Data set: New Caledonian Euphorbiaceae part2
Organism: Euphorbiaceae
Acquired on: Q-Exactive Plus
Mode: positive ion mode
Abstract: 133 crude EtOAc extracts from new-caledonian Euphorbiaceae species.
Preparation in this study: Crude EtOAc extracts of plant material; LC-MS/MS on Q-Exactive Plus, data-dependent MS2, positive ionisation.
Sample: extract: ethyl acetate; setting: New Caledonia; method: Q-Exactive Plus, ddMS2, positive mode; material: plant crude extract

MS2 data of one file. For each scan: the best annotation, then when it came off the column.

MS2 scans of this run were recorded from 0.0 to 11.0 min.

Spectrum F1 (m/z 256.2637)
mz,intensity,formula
57.071,86,C4H9+
69.070,19,C5H9+
71.086,35,C5H11+
74.061,45,C3H8NO+
83.086,21,C6H11+
85.102,16,C6H13+
88.076,190,C4H10NO+
95.086,16,C7H11+
97.102,13,C7H13+
102.092,114,C5H12NO+
116.107,37,C6H14NO+
130.123,15,C7H16NO+
233.900,12,
256.263,999,C16H34NO+ (precursor)
Call: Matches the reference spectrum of Palmitamide. Formula C16H33NO, ion [M+H]+, structure CCCCCCCCCCCCCCCC(N)=O. In shorthand, FA 16:0 amide. Chain, branch and double-bond positions are not determined. Class: Lipids and lipid-like molecules / Fatty Acyls. Retention 7.2 min.

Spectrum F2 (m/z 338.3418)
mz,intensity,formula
55.055,313,C4H7+
57.071,722,C4H9+
69.071,986,C5H9+
71.086,520,C5H11+
81.070,478,C6H9+
83.086,999,C6H11+
95.086,511,C7H11+
97.102,823,C7H13+
100.076,269,C5H10NO+
109.101,310,C8H13+
111.117,319,C8H15+
114.092,257,C6H12NO+
121.101,336,
135.117,365,C10H15+
Call: C22H43NO, seen as [M+H]+: FA 22:1 amide. Retention 8.4 min.

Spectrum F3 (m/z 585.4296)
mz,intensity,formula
63.903,448,
81.071,491,
93.070,760,C7H9+
95.086,427,C7H11+
105.070,768,C8H9+
107.086,602,C8H11+
109.102,456,C8H13+
119.086,999,C9H11+
121.101,760,
133.101,783,C10H13+
145.101,997,C11H13+
157.101,604,C12H13+
159.117,554,C12H15+
171.117,399,C13H15+
Call: Tentative: Antheraxanthin (C40H56O3, [M+H]+), CC(C=CC=C(C)C=CC1=C(C)CC(O)CC1(C)C)=CC=CC=C(C)C=CC=C(C)C=CC12OC1(C)CC(O)CC2(C)C, or a close isomer. (Lipids and lipid-like molecules > Prenol lipids). Retention 8.0 min.

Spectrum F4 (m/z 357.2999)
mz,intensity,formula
57.071,396,C4H9+
67.055,438,C5H7+
69.070,677,C5H9+
71.086,330,C5H11+
81.070,708,C6H9+
83.086,654,C6H11+
93.070,384,C7H9+
95.086,807,C7H11+
97.102,482,C7H13+
107.086,422,C8H11+
109.102,519,C8H13+
121.101,999,
135.117,722,C10H15+
149.132,343,C11H17+
Call: [M+H]+ of MG 18:1, C21H40O4; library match, given at the level the spectrum supports. Retention 7.5 min.

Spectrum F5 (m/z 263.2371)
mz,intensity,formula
67.055,249,C5H7+
81.070,686,C6H9+
93.070,270,C7H9+
95.086,999,C7H11+
107.086,316,C8H11+
109.101,739,C8H13+
119.086,258,C9H11+
121.101,368,
123.117,358,C9H15+
133.101,273,C10H13+
135.117,324,C10H15+
137.132,234,C10H17+
149.132,331,C11H17+
245.226,261,C18H29+
Call: 2,4,6-Tri-tert-butylphenol, C18H30O, [M+H]+, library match (level 2). SMILES CC(C)(C)c1cc(C(C)(C)C)c(O)c(C(C)(C)C)c1 A positional isomer or stereoisomer could give the same spectrum. Compound class: Benzenoids > Benzene and substituted derivatives. Retention 7.3 min.

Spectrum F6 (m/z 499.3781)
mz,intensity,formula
95.086,345,C7H11+
107.086,156,C8H11+
109.101,201,C8H13+
119.086,169,C9H11+
121.101,285,
133.101,142,C10H13+
135.117,288,C10H15+
147.117,148,C11H15+
149.132,128,C11H17+
163.148,128,C12H19+
189.164,617,C14H21+
191.179,981,C14H23+
201.164,120,C15H21+
203.179,999,C15H23+
Call: C32H50O4, seen as [M+H]+. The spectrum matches Ursolic acid 3-acetate, CC(=O)OC1CCC2(C)C(CCC3(C)C2CC=C2C4C(C)C(C)CCC4(C(=O)O)CCC23C)C1(C)C (MSI level 2). Alternative with the same formula: Oleanolic acid 3-acetate (CC(=O)OC1CCC2(C)C(CCC3(C)C2CC=C2C4CC(C)(C)CCC4(C(=O)O)CCC23C)C1(C)C). Class: Prenol lipids. Retention 6.5 min.

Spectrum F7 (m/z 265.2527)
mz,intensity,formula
55.055,438,C4H7+
57.071,350,C4H9+
67.055,402,C5H7+
69.071,984,C5H9+
81.070,705,C6H9+
83.086,999,C6H11+
93.070,282,C7H9+
95.086,779,C7H11+
97.102,903,C7H13+
109.102,479,C8H13+
111.117,336,C8H15+
121.101,460,
135.117,455,C10H15+
149.132,260,C11H17+
Call: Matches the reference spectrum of FA 18:1: C18H34O2, ion [M+H-H2O]+. Retention 7.3 min.

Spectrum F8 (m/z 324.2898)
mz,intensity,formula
55.055,30,C4H7+
57.070,48,C4H9+
62.061,999,C2H8NO+
67.055,107,C5H7+
69.070,91,C5H9+
71.086,57,C5H11+
81.070,189,C6H9+
83.086,57,C6H11+
85.102,50,C6H13+
93.070,56,C7H9+
95.086,187,C7H11+
97.101,54,C7H13+
109.101,111,C8H13+
133.101,30,C10H13+
Call: Lipid NAE 18:2 (C20H37NO2, [M+H]+), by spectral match. The chain is known only by its carbons and double bonds. Retention 6.5 min.

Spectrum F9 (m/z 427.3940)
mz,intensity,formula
69.071,535,C5H9+
81.070,433,C6H9+
83.086,301,
85.065,337,
95.086,831,C7H11+
107.086,362,C8H11+
109.101,999,C8H13+
111.117,226,
121.101,396,
123.117,412,C9H15+
135.117,371,C10H15+
137.132,233,C10H17+
149.133,297,C11H17+
165.091,333,
Call: Level 3: C30H50O | [M+H]+ | lanosterol or isomer | C12(C)CCC(C(C)CCC=C(C)C)C1(C)CCC1=C2CCC2C1(C)CCC(O)C2(C)C. (Prenol lipids). Retention 8.9 min.

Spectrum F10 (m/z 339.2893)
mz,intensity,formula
55.055,532,C4H7+
57.034,408,C3H5O+
57.071,429,C4H9+
67.055,413,C5H7+
69.071,999,C5H9+
81.070,626,C6H9+
83.086,816,C6H11+
93.070,235,C7H9+
95.086,640,C7H11+
97.102,525,C7H13+
107.086,243,C8H11+
109.102,369,C8H13+
121.101,428,
135.117,285,C10H15+
Call: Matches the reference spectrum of MG 18:1: C21H40O4, ion [M+H-H2O]+. Retention 7.5 min.

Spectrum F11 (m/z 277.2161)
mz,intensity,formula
67.055,273,C5H7+
69.070,204,C5H9+
79.055,609,C6H7+
81.070,396,C6H9+
93.070,999,C7H9+
95.086,278,C7H11+
107.086,747,C8H11+
109.101,259,C8H13+
119.085,198,C9H11+
121.101,668,
133.101,202,C10H13+
135.117,681,C10H15+
147.117,188,C11H15+
149.133,283,C11H17+
Call: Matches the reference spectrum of FA 18:3;O: C18H30O3, ion [M+H-H2O]+. The places of the oxygens and of any double bond are not determined. Belongs to fatty acid. Retention 6.8 min.

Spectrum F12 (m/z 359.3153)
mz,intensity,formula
55.055,83,C4H7+
57.071,999,C4H9+
67.055,177,C5H7+
69.070,192,C5H9+
71.086,863,C5H11+
81.070,400,C6H9+
83.086,207,C6H11+
85.102,471,C6H13+
95.086,658,C7H11+
97.101,168,C7H13+
107.086,85,C8H11+
109.102,299,C8H13+
111.117,103,C8H15+
123.117,123,C9H15+
Call: Lipid MG 18:0 (C21H42O4, [M+H]+), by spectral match. Retention 6.7 min.
